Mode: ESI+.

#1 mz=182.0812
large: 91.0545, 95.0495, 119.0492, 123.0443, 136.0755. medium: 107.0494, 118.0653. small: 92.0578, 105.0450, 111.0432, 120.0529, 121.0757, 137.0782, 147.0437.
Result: Neutral formula C9H11NO3 ([M+H]+); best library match Tyrosine, SMILES NC(Cc1ccc(O)cc1)C(=O)O. Class: Organic acids and derivatives / Carboxylic acids and derivatives. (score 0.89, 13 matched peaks). Retention time: 21 s.
Assigned peaks: 147.0437 C9H7O2+ loss of H2O + NH3; 136.0755 C8H10NO+ tyrosine immonium; 123.0443 C7H7O2+ loss of C2H5NO; 119.0492 C8H7O+ loss of CH5NO2; 118.0653 C8H8N+ loss of CH2O2 + H2O; 107.0494 C7H7O+ hydroxybenzyl; 95.0495 C6H7O+ loss of C3H5NO2; 91.0545 C7H7+ benzyl/tropylium

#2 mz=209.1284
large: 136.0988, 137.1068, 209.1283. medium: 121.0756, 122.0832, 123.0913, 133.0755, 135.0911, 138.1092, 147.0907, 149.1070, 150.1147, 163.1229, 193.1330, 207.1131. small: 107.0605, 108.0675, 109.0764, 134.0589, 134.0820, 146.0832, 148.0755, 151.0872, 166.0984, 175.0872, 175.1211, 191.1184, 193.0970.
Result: Composition C11H17N2O2+; not identified further. Confidence 0.98. Retention time: 24 s.
Assigned peaks: 209.1283 C11H17N2O2+ (precursor); 193.0970 C10H13N2O2+ loss of CH4; 191.1184 C11H15N2O+ loss of H2O; 175.0872 C10H11N2O+ loss of CH6O; 163.1229 C10H15N2+ loss of CH2O2; 151.0872 C8H11N2O+ loss of C3H6O; 149.1070 C9H13N2+ loss of C2H4O2; 148.0755 C9H10NO+ loss of C2H7NO; 147.0907 C9H11N2+ loss of C2H6O2; 137.1068 C8H13N2+ loss of C3H4O2; 135.0911 C8H11N2+ loss of C3H6O2; 134.0589 C8H8NO+ loss of C3H9NO; 133.0755 C8H9N2+ loss of C3H8O2; 123.0913 C7H11N2+ loss of C4H6O2; 121.0756 C7H9N2+ loss of C4H8O2; 109.0764 C6H9N2+; 107.0605 C6H7N2+

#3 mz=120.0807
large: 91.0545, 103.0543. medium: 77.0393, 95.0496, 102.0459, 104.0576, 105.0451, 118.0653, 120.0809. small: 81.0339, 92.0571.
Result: Composition C8H10N+; not identified further. Confidence 1.00. Retention time: 30 s.
Assigned peaks: 120.0809 C8H10N+ (precursor); 103.0543 C8H7+ loss of NH3; 91.0545 C7H7+ loss of CH3N; 77.0393 C6H5+ loss of C2H5N

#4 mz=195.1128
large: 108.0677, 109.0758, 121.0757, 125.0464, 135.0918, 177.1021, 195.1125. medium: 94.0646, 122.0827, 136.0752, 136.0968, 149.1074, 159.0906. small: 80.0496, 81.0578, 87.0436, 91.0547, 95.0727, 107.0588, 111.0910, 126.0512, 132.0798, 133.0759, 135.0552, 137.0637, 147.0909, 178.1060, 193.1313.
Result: C10H15N2O2+; most likely C10H14N2O2 as [M+H]+. No structure assigned. Confidence 1.00. Retention time: 38 s.
Assigned peaks: 195.1125 C10H15N2O2+ (precursor); 177.1021 C10H13N2O+ loss of H2O; 159.0906 C10H11N2+ loss of 2 H2O; 149.1074 C9H13N2+ loss of CH2O2; 147.0909 C9H11N2+ loss of CH4O2; 136.0752 C8H10NO+ loss of C2H5NO; 135.0918 C8H11N2+ loss of C2H4O2; 135.0552 C7H7N2O+ loss of C3H8O; 133.0759 C8H9N2+ loss of C2H6O2; 132.0798 C9H10N+ loss of CH5NO2; 121.0757 C7H9N2+ loss of C3H6O2; 111.0910 C6H11N2+ loss of C4H4O2; 109.0758 C6H9N2+ loss of C4H6O2; 107.0588 C6H7N2+ loss of C4H8O2; 94.0646 C6H8N+; 91.0547 C7H7+; 87.0436 C4H7O2+; 80.0496 C5H6N+

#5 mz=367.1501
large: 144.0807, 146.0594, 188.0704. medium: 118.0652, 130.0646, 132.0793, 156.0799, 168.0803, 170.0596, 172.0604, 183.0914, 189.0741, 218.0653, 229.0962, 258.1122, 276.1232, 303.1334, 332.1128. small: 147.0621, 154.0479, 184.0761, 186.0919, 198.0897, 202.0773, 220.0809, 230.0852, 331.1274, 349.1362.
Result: [M+H]+ of 1-beta-D-Glucopyranosyl-L-tryptophan (C17H22N2O7); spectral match. NC(Cc1cn(C2OC(CO)C(O)C(O)C2O)c2ccccc12)C(=O)O. Class: Nucleoside and nucleotide analogues. Retention time: 51 s.
Assigned peaks: 332.1128 C17H18NO6+ loss of H2O + NH3; 303.1334 C16H19N2O4+ loss of CH2O2 + H2O; 276.1232 C15H18NO4+ loss of C2H5NO3; 258.1122 C15H16NO3+; 229.0962 C13H13N2O2+; 220.0809 C8H14NO6+; 218.0653 C8H12NO6+; 198.0897 C13H12NO+; 188.0704 C11H10NO2+; 186.0919 C12H12NO+; 184.0761 C12H10NO+; 183.0914 C12H11N2+; 172.0604 C7H10NO4+; 170.0596 C11H8NO+; 168.0803 C12H10N+; 156.0799 C11H10N+; 154.0479 C7H8NO3+; 146.0594 C9H8NO+; 144.0807 C10H10N+; 132.0793 C9H10N+; 130.0646 C9H8N+ indolylmethyl (quinolinium); 118.0652 C8H8N+

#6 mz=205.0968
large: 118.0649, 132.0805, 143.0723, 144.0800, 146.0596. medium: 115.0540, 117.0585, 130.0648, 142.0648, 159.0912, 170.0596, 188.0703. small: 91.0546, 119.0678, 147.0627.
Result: [M+H]+, C11H12N2O2, NC(Cc1c[nH]c2ccccc12)C(=O)O, Tryptophan [level 2] Stereochemistry is not determined. Class: Organoheterocyclic compounds > Indoles and derivatives. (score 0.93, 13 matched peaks). Retention time: 53 s.
Assigned peaks: 188.0703 C11H10NO2+ loss of NH3; 170.0596 C11H8NO+ loss of H2O + NH3; 159.0912 C10H11N2+ tryptophan immonium; 146.0596 C9H8NO+ loss of C2H5NO; 144.0800 C10H10N+ loss of CH3NO2; 142.0648 C10H8N+ loss of CH5NO2; 132.0805 C9H10N+ loss of C2H3NO2; 130.0648 C9H8N+ indolylmethyl (quinolinium); 118.0649 C8H8N+ loss of C3H5NO2; 115.0540 C9H7+ loss of C2H6N2O2; 91.0546 C7H7+

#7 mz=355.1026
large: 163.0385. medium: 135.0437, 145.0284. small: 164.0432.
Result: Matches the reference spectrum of Chlorogenic Acid. Formula C16H18O9, ion [M+H]+, structure O=C(C=Cc1ccc(O)c(O)c1)OC1CC(O)(C(=O)O)CC(O)C1O. Ambiguous: Cryptochlorogenic acid (O=C(C=Cc1ccc(O)c(O)c1)OC1C(O)CC(O)(C(=O)O)CC1O) fits too. Retention time: 57 s.
Assigned peaks: 163.0385 C9H7O3+; 145.0284 C9H5O2+; 135.0437 C8H7O2+

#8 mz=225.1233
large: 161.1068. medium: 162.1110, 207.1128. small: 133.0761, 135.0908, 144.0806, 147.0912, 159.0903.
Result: C11H17N2O3+; most likely C11H16N2O3 as [M+H]+. No structure assigned. Confidence 0.98. Retention time: 59 s.
Assigned peaks: 207.1128 C11H15N2O2+ loss of H2O; 161.1068 C10H13N2+ loss of CH2O2 + H2O; 159.0903 C10H11N2+ loss of CH6O3; 147.0912 C9H11N2+ loss of C2H6O3; 144.0806 C10H10N+ loss of CH7NO3; 135.0908 C8H11N2+ loss of C3H6O3; 133.0761 C8H9N2+ loss of C3H8O3

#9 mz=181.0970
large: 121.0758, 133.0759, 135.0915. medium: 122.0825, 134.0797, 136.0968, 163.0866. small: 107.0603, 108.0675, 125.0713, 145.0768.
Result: Composition C9H13N2O2+; not identified further. Confidence 1.00. Retention time: 64 s.
Assigned peaks: 163.0866 C9H11N2O+ loss of H2O; 145.0768 C9H9N2+ loss of 2 H2O; 135.0915 C8H11N2+ loss of CH2O2; 133.0759 C8H9N2+ loss of CH4O2; 125.0713 C6H9N2O+ loss of C3H4O; 121.0758 C7H9N2+ loss of C2H4O2; 107.0603 C6H7N2+ loss of C3H6O2

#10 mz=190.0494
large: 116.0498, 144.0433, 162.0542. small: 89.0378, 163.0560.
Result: Neutral formula C10H7NO3 ([M+H]+); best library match Kynurenic acid, SMILES O=C(O)c1cc(=O)c2ccccc2[nH]1. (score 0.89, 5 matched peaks). Retention time: 79 s.
Assigned peaks: 162.0542 C9H8NO2+ loss of CO; 144.0433 C9H6NO+ loss of CH2O2; 116.0498 C8H6N+ loss of C2H2O3; 89.0378 C7H5+

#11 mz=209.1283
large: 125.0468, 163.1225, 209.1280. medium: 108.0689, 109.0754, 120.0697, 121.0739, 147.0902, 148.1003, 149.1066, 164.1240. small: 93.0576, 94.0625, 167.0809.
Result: Composition C11H17N2O2+; not identified further. Likely class: Carboxylic acids and derivatives. Confidence 0.99. Retention time: 107 s.
Assigned peaks: 209.1280 C11H17N2O2+ (precursor); 167.0809 C8H11N2O2+ loss of C3H6; 163.1225 C10H15N2+ loss of CH2O2; 149.1066 C9H13N2+ loss of C2H4O2; 147.0902 C9H11N2+ loss of C2H6O2; 109.0754 C6H9N2+

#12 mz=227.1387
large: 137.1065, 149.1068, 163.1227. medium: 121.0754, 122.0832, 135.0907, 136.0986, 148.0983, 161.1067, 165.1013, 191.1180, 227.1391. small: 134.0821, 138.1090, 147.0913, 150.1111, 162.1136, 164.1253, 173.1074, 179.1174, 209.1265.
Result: C11H19N2O3+; most likely C11H18N2O3 as [M+H]+. No structure assigned. Likely class: Diazines. Confidence 1.00. Retention time: 110 s.
Assigned peaks: 227.1391 C11H19N2O3+ (precursor); 209.1265 C11H17N2O2+ loss of H2O; 191.1180 C11H15N2O+ loss of 2 H2O; 179.1174 C10H15N2O+ loss of CH4O2; 173.1074 C11H13N2+ loss of 3 H2O; 165.1013 C9H13N2O+ loss of C2H6O2; 163.1227 C10H15N2+ loss of CH2O2 + H2O; 161.1067 C10H13N2+ loss of CH6O3; 149.1068 C9H13N2+ loss of C2H6O3; 147.0913 C9H11N2+ loss of C2H8O3; 137.1065 C8H13N2+ loss of C3H6O3; 135.0907 C8H11N2+ loss of C3H8O3; 121.0754 C7H9N2+

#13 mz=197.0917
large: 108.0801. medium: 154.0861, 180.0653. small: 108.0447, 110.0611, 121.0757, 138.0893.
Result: C9H13N2O3+; most likely C9H12N2O3 as [M+H]+. No structure assigned. Confidence 0.96. Retention time: 110 s.
Assigned peaks: 180.0653 C9H10NO3+ loss of NH3; 154.0861 C8H12NO2+ loss of HNCO; 121.0757 C7H9N2+ loss of C2H4O3; 108.0801 C7H10N+ loss of C2H3NO3; 108.0447 C6H6NO+ loss of C3H7NO2

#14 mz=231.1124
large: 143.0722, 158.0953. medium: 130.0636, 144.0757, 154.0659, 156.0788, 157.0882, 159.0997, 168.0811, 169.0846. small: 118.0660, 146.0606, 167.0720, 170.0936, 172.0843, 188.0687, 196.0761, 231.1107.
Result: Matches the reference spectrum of Tetrahydroharman-3-carboxylic acid. Formula C13H14N2O2, ion [M+H]+, structure c1ccc2c3c([nH]c2c1)C(C)NC(C(=O)O)C3. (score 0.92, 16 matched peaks). Retention time: 114 s.
Assigned peaks: 231.1107 C13H15N2O2+ (precursor); 196.0761 C13H10NO+ loss of H2O + NH3; 188.0687 C11H10NO2+ loss of C2H5N; 168.0811 C12H10N+ loss of CH5NO2; 158.0953 C11H12N+ loss of C2H3NO2; 156.0788 C11H10N+ loss of C2H5NO2; 154.0659 C11H8N+ loss of C2H7NO2; 146.0606 C9H8NO+ loss of C4H7NO; 130.0636 C9H8N+ indolylmethyl (quinolinium); 118.0660 C8H8N+

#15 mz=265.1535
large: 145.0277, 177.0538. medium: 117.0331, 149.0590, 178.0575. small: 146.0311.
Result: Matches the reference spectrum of Feruloylputrescine. Formula C14H20N2O3, ion [M+H]+, structure COc1cc(C=CC(=O)NCCCCN)ccc1O. (Phenylpropanoids and polyketides / Cinnamic acids and derivatives). Retention time: 116 s.
Assigned peaks: 177.0538 C10H9O3+ feruloyl acylium; 149.0590 C9H9O2+; 145.0277 C9H5O2+; 117.0331 C8H5O+

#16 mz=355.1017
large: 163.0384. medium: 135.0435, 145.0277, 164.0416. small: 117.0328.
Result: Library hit: Chlorogenic Acid; C16H18O9; [M+H]+; O=C(C=Cc1ccc(O)c(O)c1)OC1CC(O)(C(=O)O)CC(O)C1O. Could also be Cryptochlorogenic acid (O=C(C=Cc1ccc(O)c(O)c1)OC1C(O)CC(O)(C(=O)O)CC1O). Belongs to Organic oxygen compounds > Organooxygen compounds. Retention time: 126 s.
Assigned peaks: 163.0384 C9H7O3+; 145.0277 C9H5O2+; 135.0435 C8H7O2+; 117.0328 C8H5O+

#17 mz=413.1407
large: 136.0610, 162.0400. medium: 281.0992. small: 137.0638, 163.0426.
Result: N6-Threonylcarbamoyladenosine, C15H20N6O8, [M+H]+, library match (level 2). SMILES CC(O)C(NC(=O)Nc1ncnc2c1ncn2C1OC(CO)C(O)C1O)C(=O)O No standard was run, so an isomer is possible. Retention time: 132 s.
Assigned peaks: 281.0992 C10H13N6O4+

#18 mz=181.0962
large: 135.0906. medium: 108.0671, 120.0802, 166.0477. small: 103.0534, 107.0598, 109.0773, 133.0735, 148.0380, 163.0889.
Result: Composition C9H13N2O2+; not identified further. Confidence 0.99. Retention time: 143 s.
Assigned peaks: 135.0906 C8H11N2+ loss of CH2O2; 120.0802 C8H10N+ loss of CH3NO2; 107.0598 C6H7N2+ loss of C3H6O2; 103.0534 C8H7+ loss of CH6N2O2

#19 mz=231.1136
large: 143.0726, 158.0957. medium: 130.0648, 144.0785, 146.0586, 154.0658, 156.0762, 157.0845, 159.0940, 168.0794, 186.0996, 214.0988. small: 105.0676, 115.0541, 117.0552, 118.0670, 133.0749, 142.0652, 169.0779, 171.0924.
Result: Level 3: C13H14N2O2 | [M+H]+ | Tetrahydroharman-3-carboxylic acid or isomer | CC1NC(C(=O)O)Cc2c1[nH]c1ccccc21. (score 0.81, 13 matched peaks). Retention time: 144 s.
Assigned peaks: 168.0794 C12H10N+ loss of CH5NO2; 158.0957 C11H12N+ loss of C2H3NO2; 154.0658 C11H8N+ loss of C2H7NO2; 146.0586 C9H8NO+ loss of C4H7NO; 142.0652 C10H8N+ loss of C3H7NO2; 130.0648 C9H8N+

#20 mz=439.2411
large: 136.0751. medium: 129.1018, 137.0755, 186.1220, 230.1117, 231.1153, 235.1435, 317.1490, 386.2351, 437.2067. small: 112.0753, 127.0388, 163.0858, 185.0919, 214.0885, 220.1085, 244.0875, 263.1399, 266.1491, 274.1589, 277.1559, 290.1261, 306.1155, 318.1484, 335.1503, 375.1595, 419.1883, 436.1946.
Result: Not annotated. Retention time: 146 s.

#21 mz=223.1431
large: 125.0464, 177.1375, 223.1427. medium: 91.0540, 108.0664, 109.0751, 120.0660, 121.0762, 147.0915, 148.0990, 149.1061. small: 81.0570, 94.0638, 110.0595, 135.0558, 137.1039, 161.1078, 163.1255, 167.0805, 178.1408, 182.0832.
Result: Composition C12H19N2O2+; not identified further. Confidence 1.00. Retention time: 170 s.
Assigned peaks: 223.1427 C12H19N2O2+ (precursor); 177.1375 C11H17N2+ loss of CH2O2; 167.0805 C8H11N2O2+ loss of C4H8; 161.1078 C10H13N2+ loss of C2H6O2; 149.1061 C9H13N2+ loss of C3H6O2; 147.0915 C9H11N2+ loss of C3H8O2; 135.0558 C7H7N2O+ loss of C5H12O; 121.0762 C7H9N2+; 110.0595 C6H8NO+; 109.0751 C6H9N2+; 94.0638 C6H8N+; 91.0540 C7H7+

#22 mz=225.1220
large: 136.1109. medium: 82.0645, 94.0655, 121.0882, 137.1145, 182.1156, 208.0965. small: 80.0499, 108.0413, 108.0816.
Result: C11H17N2O3+; most likely C11H16N2O3 as [M+H]+. No structure assigned. Likely class: Carboxylic acids and derivatives. Confidence 0.99. Retention time: 204 s.
Assigned peaks: 208.0965 C11H14NO3+ loss of NH3; 182.1156 C10H16NO2+ loss of HNCO; 136.1109 C9H14N+ loss of C2H3NO3; 108.0816 C7H10N+; 94.0655 C6H8N+; 82.0645 C5H8N+; 80.0499 C5H6N+

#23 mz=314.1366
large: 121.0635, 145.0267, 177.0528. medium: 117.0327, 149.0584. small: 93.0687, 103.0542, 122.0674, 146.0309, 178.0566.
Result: Neutral formula C18H19NO4 ([M+H]+); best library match feruloyltyramine, SMILES COc1cc(C=CC(O)=NCCc2ccc(O)cc2)ccc1O. Retention time: 236 s.
Assigned peaks: 177.0528 C10H9O3+; 149.0584 C9H9O2+; 145.0267 C9H5O2+; 121.0635 C8H9O+; 117.0327 C8H5O+; 103.0542 C8H7+; 93.0687 C7H9+

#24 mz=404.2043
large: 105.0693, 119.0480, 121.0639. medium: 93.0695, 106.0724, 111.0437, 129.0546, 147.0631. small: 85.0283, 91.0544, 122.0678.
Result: C22H30NO6+; most likely C22H26O6 as [M+NH4]+. No structure assigned. Confidence 0.95. Retention time: 319 s.
Chance of each structure for C22H26O6 [M+NH4]+: Cc1ccc(C2OC3COC(c4ccc(C)cc4)OC3C(C(O)CO)O2)cc1 (47%); Cc1ccc(C2OCC(C(O)C(O)C3COC(c4ccc(C)cc4)O3)O2)cc1 (9%); Cc1ccccc1C1OC2COC(c3ccccc3C)OC2C(C(O)CO)O1 (4%); Cc1ccc(C2OCC(C3OC(c4ccc(C)cc4)OC3C(O)CO)O2)cc1 (3%); none of these (37%)
Assigned peaks: 129.0546 C6H9O3+; 121.0639 C8H9O+; 119.0480 C8H7O+; 111.0437 C6H7O2+; 105.0693 C8H9+; 93.0695 C7H9+; 91.0544 C7H7+; 85.0283 C4H5O2+

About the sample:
Species: Solanum tuberosum
MS platform: maXis
Study design: Metabolite profiling of potato samples, probably covering several varieties or preparations with three replicates each. The runs include blanks and standard mixes.
Preparation in this study: C18 reversed-phase UHPLC on a Bruker maXis Impact, positive polarity, LC-MS and LC-MS/MS.
Method: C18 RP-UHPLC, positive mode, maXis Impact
Project: Food potato 2018
Tags: Food, potato
Accession: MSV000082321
